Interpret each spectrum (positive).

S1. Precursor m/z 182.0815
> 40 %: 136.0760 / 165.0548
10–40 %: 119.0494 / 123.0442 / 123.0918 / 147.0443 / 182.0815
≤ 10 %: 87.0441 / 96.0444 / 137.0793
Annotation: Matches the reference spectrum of Tyrosine. Formula C9H11NO3, ion [M+H]+, structure NC(Cc1ccc(O)cc1)C(=O)O. Eluted at 0.3 min.
Peak formulas, by exact mass: 119.0494 C8H7O+ | 123.0442 C7H7O2+ | 136.0760 C8H10NO+ | 147.0443 C9H7O2+ | 165.0548 C9H9O3+ | 182.0815 C9H12NO3+ (precursor)

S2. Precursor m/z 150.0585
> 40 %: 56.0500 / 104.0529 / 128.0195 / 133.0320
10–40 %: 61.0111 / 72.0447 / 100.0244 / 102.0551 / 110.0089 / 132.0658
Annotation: [M+H]+ of C5H11NO2S. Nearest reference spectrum Methionine, C(=O)(O)C(N)CCSC; the fit is partial, so an isomer is as likely. Eluted at 0.3 min.
Peak formulas, by exact mass: 56.0500 C3H6N+ | 61.0111 C2H5S+ | 102.0551 C4H8NO2+ | 104.0529 C4H10NS+ | 133.0320 C5H9O2S+

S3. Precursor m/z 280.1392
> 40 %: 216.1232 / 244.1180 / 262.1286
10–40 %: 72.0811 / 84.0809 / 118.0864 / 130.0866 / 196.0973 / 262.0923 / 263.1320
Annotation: Likely formula C11H21NO7 ([M+H]+, ion C11H22NO7+). Estimated probability 0.98. Eluted at 0.3 min.
Peak formulas, by exact mass: 72.0811 C4H10N+ | 84.0809 C5H10N+ | 118.0864 C5H12NO2+ | 130.0866 C6H12NO2+ | 196.0973 C10H14NO3+ | 216.1232 C10H18NO4+ | 244.1180 C11H18NO5+ | 262.1286 C11H20NO6+
Chance of each structure for C11H21NO7 [M+H]+: N-(1-Deoxy-1-fructosyl)valine, CC(C)C(NCC1(O)OC(CO)C(O)C1O)C(=O)O: 0.15 | CC(C)C(NCC(=O)C(O)C(O)C(O)CO)C(=O)O: 0.08 | N-(1-deoxy-fructopyranos-1-yl)-valine betaine, CC(C)C(NCC1(O)OCC(O)C(O)C1O)C(=O)O: 0.07 | other: 0.70

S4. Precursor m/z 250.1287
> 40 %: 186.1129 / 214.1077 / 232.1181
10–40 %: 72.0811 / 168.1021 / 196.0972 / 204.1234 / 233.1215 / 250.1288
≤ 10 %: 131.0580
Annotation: Likely formula C10H19NO6 ([M+H]+, ion C10H20NO6+). Estimated probability 0.99. Eluted at 0.3 min.
Peak formulas, by exact mass: 72.0811 C4H10N+ | 168.1021 C9H14NO2+ | 186.1129 C9H16NO3+ | 196.0972 C10H14NO3+ | 204.1234 C9H18NO4+ | 214.1077 C10H16NO4+ | 232.1181 C10H18NO5+ | 250.1288 C10H20NO6+ (precursor)
Chance of each structure for C10H19NO6 [M+H]+: CC(C)C(NCC1(O)OCC(O)C1O)C(=O)O (in silico): 0.14 | CC(C)C(NCC(=O)C(O)C(O)CO)C(=O)O: 0.13 | O=C(O)CCCCNCC1(O)OCC(O)C1O: 0.04 | other: 0.69

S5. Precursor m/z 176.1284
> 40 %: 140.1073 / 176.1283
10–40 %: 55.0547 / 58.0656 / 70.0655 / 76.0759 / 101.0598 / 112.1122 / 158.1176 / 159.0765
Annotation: Likely formula C8H17NO3 ([M+H]+, ion C8H18NO3+). Estimated probability 0.98. Eluted at 0.3 min.
Peak formulas, by exact mass: 55.0547 C4H7+ | 58.0656 C3H8N+ | 70.0655 C4H8N+ | 76.0759 C3H10NO+ | 101.0598 C5H9O2+ | 112.1122 C7H14N+ | 140.1073 C8H14NO+ | 158.1176 C8H16NO2+ | 176.1283 C8H18NO3+ (precursor)
Chance of each structure for C8H17NO3 [M+H]+: 5-(2-hydroxypropylamino)pentanoic acid, CC(O)CNCCCCC(=O)O: 0.33 | 5-(1-hydroxypropan-2-ylamino)pentanoic acid, CC(CO)NCCCCC(=O)O: 0.06 | other: 0.61

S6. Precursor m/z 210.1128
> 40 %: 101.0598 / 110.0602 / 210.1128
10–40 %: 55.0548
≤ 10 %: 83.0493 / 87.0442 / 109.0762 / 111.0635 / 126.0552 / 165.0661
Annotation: Ion formula C11H16NO3+; adduct and structure open. Estimated probability 0.99. Eluted at 0.3 min.
Peak formulas, by exact mass: 55.0548 C4H7+ | 83.0493 C5H7O+ | 87.0442 C4H7O2+ | 101.0598 C5H9O2+ | 110.0602 C6H8NO+ | 126.0552 C6H8NO2+ | 210.1128 C11H16NO3+ (precursor)

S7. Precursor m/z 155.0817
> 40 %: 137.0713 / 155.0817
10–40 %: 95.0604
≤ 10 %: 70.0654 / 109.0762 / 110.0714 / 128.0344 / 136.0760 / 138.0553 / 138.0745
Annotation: Ion formula C7H11N2O2+; adduct and structure open. Estimated probability 1.00. Eluted at 0.3 min.
Peak formulas, by exact mass: 95.0604 C5H7N2+ | 109.0762 C6H9N2+ | 137.0713 C7H9N2O+ | 138.0553 C7H8NO2+ | 155.0817 C7H11N2O2+ (precursor)

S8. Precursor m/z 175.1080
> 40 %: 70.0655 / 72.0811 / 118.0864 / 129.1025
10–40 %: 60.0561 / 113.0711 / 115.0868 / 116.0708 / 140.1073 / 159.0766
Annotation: C7H14N2O3, [M+H]+: Gly-Val or an isomer (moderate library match). CC(C)C(NC(=O)CN)C(=O)O. Eluted at 0.4 min.
Peak formulas, by exact mass: 70.0655 C4H8N+ | 72.0811 C4H10N+ | 113.0711 C5H9N2O+ | 115.0868 C5H11N2O+ | 116.0708 C5H10NO2+ | 118.0864 C5H12NO2+ | 129.1025 C6H13N2O+ | 159.0766 C6H11N2O3+

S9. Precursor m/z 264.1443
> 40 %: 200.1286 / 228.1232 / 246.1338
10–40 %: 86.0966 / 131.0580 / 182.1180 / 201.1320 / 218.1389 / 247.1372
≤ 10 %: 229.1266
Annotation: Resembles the [M+H]+ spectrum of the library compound (CC(C)CC(NC(C=O)C(O)C(O)C(O)CO)C(=O)O, m/z 294.1547); the precursor differs by -CH2O. That gives C11H21NO6 ([M+H]+). Treat the relationship as a lead only. Eluted at 0.4 min.
Peak formulas, by exact mass: 86.0966 C5H12N+ | 182.1180 C10H16NO2+ | 200.1286 C10H18NO3+ | 218.1389 C10H20NO4+ | 228.1232 C11H18NO4+ | 246.1338 C11H20NO5+

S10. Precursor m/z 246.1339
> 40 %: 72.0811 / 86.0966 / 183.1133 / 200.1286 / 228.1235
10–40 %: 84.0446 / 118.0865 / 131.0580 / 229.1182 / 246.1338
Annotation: Ion formula C11H20NO5+; adduct and structure open. Estimated probability 0.95. Co-elutes with S9, which gives this ion as a fragment: possibly formed in the source. Eluted at 0.4 min.
Peak formulas, by exact mass: 72.0811 C4H10N+ | 84.0446 C4H6NO+ | 86.0966 C5H12N+ | 118.0865 C5H12NO2+ | 200.1286 C10H18NO3+ | 228.1235 C11H18NO4+ | 246.1338 C11H20NO5+ (precursor)

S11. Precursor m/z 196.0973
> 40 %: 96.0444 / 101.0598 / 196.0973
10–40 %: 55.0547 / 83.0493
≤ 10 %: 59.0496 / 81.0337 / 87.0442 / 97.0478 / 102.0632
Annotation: Ion formula C10H14NO3+; adduct and structure open. Estimated probability 0.99. Eluted at 0.4 min.
Peak formulas, by exact mass: 55.0547 C4H7+ | 81.0337 C5H5O+ | 83.0493 C5H7O+ | 96.0444 C5H6NO+ | 101.0598 C5H9O2+ | 196.0973 C10H14NO3+ (precursor)
Chance of each structure for C10H13NO3 [M+H]+: 5-(4-oxo-1-pyridinyl)pentanoic acid, O=C(O)CCCCn1ccc(=O)cc1: 0.14 | O=C([O-])CCCC[n+]1cccc(O)c1 (in silico): 0.03 | other: 0.83

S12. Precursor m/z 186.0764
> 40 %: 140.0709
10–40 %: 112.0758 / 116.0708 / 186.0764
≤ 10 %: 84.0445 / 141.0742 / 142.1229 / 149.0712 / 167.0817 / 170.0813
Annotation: Ion formula C8H12NO4+; adduct and structure open. Estimated probability 1.00. Eluted at 0.4 min.
Peak formulas, by exact mass: 84.0445 C4H6NO+ | 112.0758 C6H10NO+ | 116.0708 C5H10NO2+ | 140.0709 C7H10NO2+ | 186.0764 C8H12NO4+ (precursor)
Chance of each structure for C8H11NO4 [M+H]+: 1-(2-oxopropanoyl)pyrrolidine-2-carboxylic acid, CC(=O)C(=O)N1CCCC1C(=O)O: 0.23 | other: 0.77

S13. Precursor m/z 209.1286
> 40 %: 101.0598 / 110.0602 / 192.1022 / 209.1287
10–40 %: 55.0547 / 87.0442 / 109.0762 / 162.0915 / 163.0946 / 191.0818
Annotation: Tentative composition C11H17N2O2+. Estimated probability 0.81. Eluted at 0.4 min.
Peak formulas, by exact mass: 55.0547 C4H7+ | 87.0442 C4H7O2+ | 101.0598 C5H9O2+ | 109.0762 C6H9N2+ | 110.0602 C6H8NO+ | 162.0915 C10H12NO+ | 192.1022 C11H14NO2+ | 209.1287 C11H17N2O2+ (precursor)

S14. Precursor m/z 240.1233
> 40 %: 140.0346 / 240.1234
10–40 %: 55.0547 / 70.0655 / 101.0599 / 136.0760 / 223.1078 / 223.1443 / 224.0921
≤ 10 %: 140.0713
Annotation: Likely formula C12H17NO4 ([M+H]+, ion C12H18NO4+). Estimated probability 0.74. Eluted at 0.4 min.
Peak formulas, by exact mass: 55.0547 C4H7+ | 70.0655 C4H8N+ | 101.0599 C5H9O2+ | 136.0760 C8H10NO+ | 140.0346 C6H6NO3+ | 140.0713 C7H10NO2+ | 224.0921 C11H14NO4+ | 240.1234 C12H18NO4+ (precursor)

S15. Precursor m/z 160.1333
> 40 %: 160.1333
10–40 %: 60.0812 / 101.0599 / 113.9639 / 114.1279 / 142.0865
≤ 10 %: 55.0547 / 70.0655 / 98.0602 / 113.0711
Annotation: Ion formula C8H18NO2+; adduct and structure open. Estimated probability 1.00. Eluted at 0.5 min.
Peak formulas, by exact mass: 55.0547 C4H7+ | 60.0812 C3H10N+ | 70.0655 C4H8N+ | 98.0602 C5H8NO+ | 101.0599 C5H9O2+ | 114.1279 C7H16N+ | 160.1333 C8H18NO2+ (precursor)

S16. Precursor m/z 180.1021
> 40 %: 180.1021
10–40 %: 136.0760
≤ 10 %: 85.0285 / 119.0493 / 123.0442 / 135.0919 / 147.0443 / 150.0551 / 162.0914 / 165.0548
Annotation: Ion formula C10H14NO2+; adduct and structure open. Estimated probability 0.98. Eluted at 0.5 min.
Peak formulas, by exact mass: 85.0285 C4H5O2+ | 119.0493 C8H7O+ | 123.0442 C7H7O2+ | 136.0760 C8H10NO+ | 150.0551 C8H8NO2+ | 162.0914 C10H12NO+ | 180.1021 C10H14NO2+ (precursor)

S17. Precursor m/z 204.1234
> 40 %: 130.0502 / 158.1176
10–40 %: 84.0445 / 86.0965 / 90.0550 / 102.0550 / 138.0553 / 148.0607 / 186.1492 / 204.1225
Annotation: Ion formula C9H18NO4+; adduct and structure open. Estimated probability 1.00. Eluted at 0.5 min.
Peak formulas, by exact mass: 84.0445 C4H6NO+ | 86.0965 C5H12N+ | 90.0550 C3H8NO2+ | 102.0550 C4H8NO2+ | 130.0502 C5H8NO3+ | 138.0553 C7H8NO2+ | 148.0607 C5H10NO4+ | 158.1176 C8H16NO2+ | 204.1225 C9H18NO4+ (precursor)

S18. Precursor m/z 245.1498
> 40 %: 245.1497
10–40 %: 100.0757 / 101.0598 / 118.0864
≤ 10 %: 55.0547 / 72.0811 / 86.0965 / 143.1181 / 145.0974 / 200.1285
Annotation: Ion formula C11H21N2O4+; adduct and structure open. Estimated probability 0.98. Eluted at 0.5 min.
Peak formulas, by exact mass: 55.0547 C4H7+ | 72.0811 C4H10N+ | 86.0965 C5H12N+ | 100.0757 C5H10NO+ | 101.0598 C5H9O2+ | 118.0864 C5H12NO2+ | 143.1181 C7H15N2O+ | 145.0974 C6H13N2O2+ | 200.1285 C10H18NO3+ | 245.1497 C11H21N2O4+ (precursor)

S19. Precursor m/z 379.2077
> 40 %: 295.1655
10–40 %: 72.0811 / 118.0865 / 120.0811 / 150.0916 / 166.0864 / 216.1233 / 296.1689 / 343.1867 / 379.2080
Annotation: Likely formula C16H30N2O8 ([M+H]+, ion C16H31N2O8+). Estimated probability 0.96. Eluted at 0.5 min.
Peak formulas, by exact mass: 72.0811 C4H10N+ | 118.0865 C5H12NO2+ | 120.0811 C8H10N+ | 150.0916 C9H12NO+ | 166.0864 C9H12NO2+ | 216.1233 C10H18NO4+ | 295.1655 C15H23N2O4+ | 343.1867 C16H27N2O6+ | 379.2080 C16H31N2O8+ (precursor)
Chance of each structure for C16H30N2O8 [M+H]+: CC(C)C(NC(=O)C(NCC(=O)C(O)C(O)C(O)CO)C(C)C)C(=O)O (in silico): 0.12 | CC(C)C(NC(=O)C(NCC1(O)OC(CO)C(O)C1O)C(C)C)C(=O)O (in silico): 0.04 | other: 0.84

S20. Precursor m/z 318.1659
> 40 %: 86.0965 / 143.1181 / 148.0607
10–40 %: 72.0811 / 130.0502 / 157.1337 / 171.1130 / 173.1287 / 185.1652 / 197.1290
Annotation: Likely formula C13H23N3O6 ([M+H]+, ion C13H24N3O6+). Likely class: Polypeptides. Estimated probability 0.99. Eluted at 0.5 min.
Peak formulas, by exact mass: 72.0811 C4H10N+ | 86.0965 C5H12N+ | 130.0502 C5H8NO3+ | 143.1181 C7H15N2O+ | 148.0607 C5H10NO4+ | 157.1337 C8H17N2O+ | 171.1130 C8H15N2O2+ | 173.1287 C8H17N2O2+ | 185.1652 C10H21N2O+ | 197.1290 C10H17N2O2+

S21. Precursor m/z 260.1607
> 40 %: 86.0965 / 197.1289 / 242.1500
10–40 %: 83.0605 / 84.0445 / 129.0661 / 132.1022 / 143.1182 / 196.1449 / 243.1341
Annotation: Likely formula C11H21N3O4 ([M+H]+, ion C11H22N3O4+). Estimated probability 1.00. Eluted at 0.6 min.
Peak formulas, by exact mass: 83.0605 C4H7N2+ | 84.0445 C4H6NO+ | 86.0965 C5H12N+ | 129.0661 C5H9N2O2+ | 132.1022 C6H14NO2+ | 143.1182 C7H15N2O+ | 196.1449 C10H18N3O+ | 197.1289 C10H17N2O2+ | 242.1500 C11H20N3O3+ | 243.1341 C11H19N2O4+
Chance of each structure for C11H21N3O4 [M+H]+: Gln-Ile, CCC(C)C(NC(=O)C(N)CCC(N)=O)C(=O)O: 0.10 | Gln-Leu, CC(C)CC(NC(=O)C(N)CCC(N)=O)C(=O)O: 0.06 | other: 0.84

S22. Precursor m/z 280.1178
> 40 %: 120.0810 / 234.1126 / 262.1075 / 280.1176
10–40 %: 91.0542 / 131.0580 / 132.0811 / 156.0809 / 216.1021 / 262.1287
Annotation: Ion formula C14H18NO5+; adduct and structure open. Likely class: Carboxylic acids and derivatives. Estimated probability 0.99. Eluted at 0.6 min.
Peak formulas, by exact mass: 91.0542 C7H7+ | 120.0810 C8H10N+ | 132.0811 C9H10N+ | 156.0809 C11H10N+ | 216.1021 C13H14NO2+ | 234.1126 C13H16NO3+ | 262.1075 C14H16NO4+ | 280.1176 C14H18NO5+ (precursor)

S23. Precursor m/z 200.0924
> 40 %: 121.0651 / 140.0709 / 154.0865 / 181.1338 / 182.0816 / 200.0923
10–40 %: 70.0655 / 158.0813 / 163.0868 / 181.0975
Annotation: Ion formula C9H14NO4+; adduct and structure open. Estimated probability 0.92. Eluted at 0.6 min.
Peak formulas, by exact mass: 70.0655 C4H8N+ | 121.0651 C8H9O+ | 140.0709 C7H10NO2+ | 154.0865 C8H12NO2+ | 158.0813 C7H12NO3+ | 182.0816 C9H12NO3+ | 200.0923 C9H14NO4+ (precursor)

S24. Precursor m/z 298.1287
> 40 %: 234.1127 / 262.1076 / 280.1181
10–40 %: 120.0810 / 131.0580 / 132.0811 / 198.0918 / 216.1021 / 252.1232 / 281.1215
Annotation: Level 3: related to the [M+H]+ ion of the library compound, O=CC(NC(Cc1ccccc1)C(=O)O)C(O)C(O)C(O)CO, with -CH2O (-30.0106 Da). So [M+H]+ of C14H19NO6. The link is tentative. Eluted at 0.6 min.
Peak formulas, by exact mass: 120.0810 C8H10N+ | 132.0811 C9H10N+ | 198.0918 C13H12NO+ | 216.1021 C13H14NO2+ | 234.1127 C13H16NO3+ | 252.1232 C13H18NO4+ | 262.1076 C14H16NO4+ | 280.1181 C14H18NO5+

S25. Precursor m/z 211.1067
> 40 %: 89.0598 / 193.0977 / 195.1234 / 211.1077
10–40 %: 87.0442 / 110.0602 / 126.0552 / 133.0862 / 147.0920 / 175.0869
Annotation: Ion formula C10H15N2O3+; adduct and structure open. Estimated probability 0.99. Eluted at 0.6 min.
Peak formulas, by exact mass: 87.0442 C4H7O2+ | 89.0598 C4H9O2+ | 110.0602 C6H8NO+ | 126.0552 C6H8NO2+ | 133.0862 C6H13O3+ | 147.0920 C9H11N2+ | 175.0869 C10H11N2O+ | 193.0977 C10H13N2O2+ | 211.1077 C10H15N2O3+ (precursor)

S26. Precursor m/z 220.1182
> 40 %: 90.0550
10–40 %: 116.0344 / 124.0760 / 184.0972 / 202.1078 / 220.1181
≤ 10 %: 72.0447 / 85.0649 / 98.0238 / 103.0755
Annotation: [M+H]+ of pantothenic acid (C9H17NO5); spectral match. CC(C)(CO)C(O)C(=O)NCCC(=O)O Isomers are not excluded. Eluted at 0.6 min.
Peak formulas, by exact mass: 72.0447 C3H6NO+ | 85.0649 C5H9O+ | 90.0550 C3H8NO2+ | 98.0238 C4H4NO2+ | 103.0755 C5H11O2+ (piece *C(O)C(C)(C)CO) | 116.0344 C4H6NO3+ (piece *C(=O)NCCC(=O)O) | 124.0760 C7H10NO+ | 184.0972 C9H14NO3+ | 202.1078 C9H16NO4+ | 220.1181 C9H18NO5+ (precursor)

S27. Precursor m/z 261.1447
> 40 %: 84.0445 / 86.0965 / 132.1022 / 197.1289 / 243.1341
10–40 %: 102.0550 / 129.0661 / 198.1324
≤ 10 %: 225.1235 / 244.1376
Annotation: Likely formula C11H20N2O5 ([M+H]+, ion C11H21N2O5+). Estimated probability 0.99. Eluted at 0.6 min.
Peak formulas, by exact mass: 84.0445 C4H6NO+ | 86.0965 C5H12N+ | 102.0550 C4H8NO2+ | 129.0661 C5H9N2O2+ | 132.1022 C6H14NO2+ | 197.1289 C10H17N2O2+ | 225.1235 C11H17N2O3+ | 243.1341 C11H19N2O4+
Chance of each structure for C11H20N2O5 [M+H]+: glutamylisoleucine, CCC(C)C(NC(=O)C(N)CCC(=O)O)C(=O)O: 0.43 | Glu-Leu, CC(C)CC(NC(=O)C(N)CCC(=O)O)C(=O)O: 0.03 | gamma-Glu-Ile, CCC(C)C(NC(=O)CCC(N)C(=O)O)C(=O)O: 0.03 | other: 0.51

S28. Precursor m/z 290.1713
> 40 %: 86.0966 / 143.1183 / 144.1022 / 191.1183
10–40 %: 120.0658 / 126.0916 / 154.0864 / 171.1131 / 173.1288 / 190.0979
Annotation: Likely formula C12H23N3O5 ([M+H]+, ion C12H24N3O5+). Estimated probability 0.97. Eluted at 0.6 min.
Peak formulas, by exact mass: 86.0966 C5H12N+ | 120.0658 C4H10NO3+ | 126.0916 C7H12NO+ | 143.1183 C7H15N2O+ | 144.1022 C7H14NO2+ | 154.0864 C8H12NO2+ | 171.1131 C8H15N2O2+ | 173.1288 C8H17N2O2+ | 190.0979 C10H12N3O+ | 191.1183 C11H15N2O+

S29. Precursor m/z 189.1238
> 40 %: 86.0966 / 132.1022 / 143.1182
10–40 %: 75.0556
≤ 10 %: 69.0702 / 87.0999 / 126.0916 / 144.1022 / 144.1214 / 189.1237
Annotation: Ion formula C8H17N2O3+; adduct and structure open. Estimated probability 1.00. Eluted at 0.6 min.
Peak formulas, by exact mass: 69.0702 C5H9+ | 75.0556 C2H7N2O+ | 86.0966 C5H12N+ | 126.0916 C7H12NO+ | 132.1022 C6H14NO2+ | 143.1182 C7H15N2O+ | 144.1022 C7H14NO2+ | 189.1237 C8H17N2O3+ (precursor)

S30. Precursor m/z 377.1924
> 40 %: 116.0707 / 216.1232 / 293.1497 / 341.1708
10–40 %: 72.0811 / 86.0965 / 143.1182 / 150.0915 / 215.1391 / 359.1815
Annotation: Likely formula C16H28N2O8 ([M+H]+, ion C16H29N2O8+). Estimated probability 0.93. Eluted at 0.7 min.
Peak formulas, by exact mass: 72.0811 C4H10N+ | 86.0965 C5H12N+ | 116.0707 C5H10NO2+ | 143.1182 C7H15N2O+ | 150.0915 C9H12NO+ | 215.1391 C10H19N2O3+ | 216.1232 C10H18NO4+ | 293.1497 C15H21N2O4+ | 341.1708 C16H25N2O6+ | 359.1815 C16H27N2O7+

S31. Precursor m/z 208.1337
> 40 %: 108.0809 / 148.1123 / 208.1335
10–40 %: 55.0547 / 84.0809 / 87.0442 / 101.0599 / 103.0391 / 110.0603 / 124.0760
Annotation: Ion formula C12H18NO2+; adduct and structure open. Estimated probability 0.93. Eluted at 0.7 min.
Peak formulas, by exact mass: 55.0547 C4H7+ | 84.0809 C5H10N+ | 87.0442 C4H7O2+ | 101.0599 C5H9O2+ | 108.0809 C7H10N+ | 110.0603 C6H8NO+ | 124.0760 C7H10NO+ | 148.1123 C10H14N+ | 208.1335 C12H18NO2+ (precursor)

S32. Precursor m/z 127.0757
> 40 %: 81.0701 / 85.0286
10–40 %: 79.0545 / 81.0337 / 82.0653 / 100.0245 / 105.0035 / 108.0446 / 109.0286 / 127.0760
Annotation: Ion formula C7H11O2+; adduct and structure open. Estimated probability 1.00. Eluted at 0.7 min.
Peak formulas, by exact mass: 79.0545 C6H7+ | 81.0337 C5H5O+ | 81.0701 C6H9+ | 85.0286 C4H5O2+ | 127.0760 C7H11O2+ (precursor)

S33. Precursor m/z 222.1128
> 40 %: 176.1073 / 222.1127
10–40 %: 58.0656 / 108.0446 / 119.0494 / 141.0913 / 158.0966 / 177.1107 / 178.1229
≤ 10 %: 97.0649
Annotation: Ion formula C12H16NO3+; adduct and structure open. Possibly formed in the source. Estimated probability 1.00. Eluted at 0.7 min.
Peak formulas, by exact mass: 58.0656 C3H8N+ | 97.0649 C6H9O+ | 108.0446 C6H6NO+ | 119.0494 C8H7O+ | 141.0913 C8H13O2+ | 158.0966 C11H12N+ | 176.1073 C11H14NO+ | 178.1229 C11H16NO+ | 222.1127 C12H16NO3+ (precursor)

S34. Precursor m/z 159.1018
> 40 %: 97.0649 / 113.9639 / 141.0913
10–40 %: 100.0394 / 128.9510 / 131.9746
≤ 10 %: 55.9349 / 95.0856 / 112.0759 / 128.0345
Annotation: Likely formula C8H14O3 ([M+H]+, ion C8H15O3+). Estimated probability 0.95. Eluted at 0.7 min.
Peak formulas, by exact mass: 95.0856 C7H11+ | 97.0649 C6H9O+ | 141.0913 C8H13O2+

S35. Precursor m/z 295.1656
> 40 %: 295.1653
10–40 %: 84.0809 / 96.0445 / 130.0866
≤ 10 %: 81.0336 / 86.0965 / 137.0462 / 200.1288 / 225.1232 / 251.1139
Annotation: Ion formula C15H23N2O4+; adduct and structure open. Estimated probability 0.92. Eluted at 0.8 min.
Peak formulas, by exact mass: 81.0336 C5H5O+ | 84.0809 C5H10N+ | 86.0965 C5H12N+ | 96.0445 C5H6NO+ | 130.0866 C6H12NO2+ | 200.1288 C10H18NO3+ | 225.1232 C11H17N2O3+ | 295.1653 C15H23N2O4+ (precursor)

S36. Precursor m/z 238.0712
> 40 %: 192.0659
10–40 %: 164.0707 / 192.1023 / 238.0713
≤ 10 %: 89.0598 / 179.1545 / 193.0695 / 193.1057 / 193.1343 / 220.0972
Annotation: Likely formula C11H11NO5 ([M+H]+, ion C11H12NO5+). Estimated probability 0.93. Eluted at 0.8 min.
Peak formulas, by exact mass: 164.0707 C9H10NO2+ | 192.0659 C10H10NO3+ | 238.0713 C11H12NO5+ (precursor)

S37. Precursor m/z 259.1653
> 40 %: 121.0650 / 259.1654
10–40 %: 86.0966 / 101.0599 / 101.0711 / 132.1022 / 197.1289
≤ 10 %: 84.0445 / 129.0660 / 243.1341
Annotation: Ion formula C12H23N2O4+; adduct and structure open. Estimated probability 0.99. Eluted at 0.8 min.
Peak formulas, by exact mass: 84.0445 C4H6NO+ | 86.0966 C5H12N+ | 101.0599 C5H9O2+ | 101.0711 C4H9N2O+ | 121.0650 C8H9O+ | 129.0660 C5H9N2O2+ | 132.1022 C6H14NO2+ | 197.1289 C10H17N2O2+ | 243.1341 C11H19N2O4+ | 259.1654 C12H23N2O4+ (precursor)

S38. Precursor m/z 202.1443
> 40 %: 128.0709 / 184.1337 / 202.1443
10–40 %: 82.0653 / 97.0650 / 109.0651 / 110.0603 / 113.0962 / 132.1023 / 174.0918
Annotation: Ion formula C10H20NO3+; adduct and structure open. Estimated probability 0.98. Eluted at 0.8 min.
Peak formulas, by exact mass: 82.0653 C5H8N+ | 97.0650 C6H9O+ | 109.0651 C7H9O+ | 110.0603 C6H8NO+ | 113.0962 C7H13O+ | 128.0709 C6H10NO2+ | 132.1023 C6H14NO2+ | 184.1337 C10H18NO2+ | 202.1443 C10H20NO3+ (precursor)

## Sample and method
Organism or sample type: Homo sapiens
Mass spectrometer: Q Exactive
Study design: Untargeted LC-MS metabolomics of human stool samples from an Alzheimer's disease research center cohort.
Material: stool
Project: U19 Stanford ADRC Samples
MassIVE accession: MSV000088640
